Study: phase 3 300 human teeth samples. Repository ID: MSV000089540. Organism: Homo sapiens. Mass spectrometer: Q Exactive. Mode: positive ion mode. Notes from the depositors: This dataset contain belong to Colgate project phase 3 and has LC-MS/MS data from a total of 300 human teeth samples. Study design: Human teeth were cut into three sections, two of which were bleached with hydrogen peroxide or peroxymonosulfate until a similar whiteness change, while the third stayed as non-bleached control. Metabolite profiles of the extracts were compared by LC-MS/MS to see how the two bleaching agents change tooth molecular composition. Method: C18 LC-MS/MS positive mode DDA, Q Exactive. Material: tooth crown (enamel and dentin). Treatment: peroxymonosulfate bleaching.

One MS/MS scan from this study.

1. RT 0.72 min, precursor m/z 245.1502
245.1515 170 C11H21N2O4+ (precursor)
228.1136 29
227.1395 24
199.1446 50 C10H19N2O2+ (loss of CH2O2)
182.0812 30
181.0978 68
169.0866 80
165.1025 29
154.0860 25
143.1183 51
140.0707 33
132.1024 50 C6H14NO2+
129.1028 21 C6H13N2O+
123.0809 47
116.0712 24 C5H10NO2+
114.0917 35
109.0651 73
101.0599 39
100.0758 64 C5H10NO+
87.0636 39
86.0968 149 C5H12N+
86.0603 999 C4H8NO+
74.0969 52
72.0813 56 C4H10N+
70.0657 86 C4H8N+
68.0499 60
Best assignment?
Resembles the [M+H]+ spectrum of Pro-ile (CCC(C)C(NC(=O)C1CCCN1)C(=O)O, m/z 229.1547); the precursor differs by +O. 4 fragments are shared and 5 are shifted. Likely C11H20N2O4, observed as [M+H]+. Treat the relationship as a lead only.
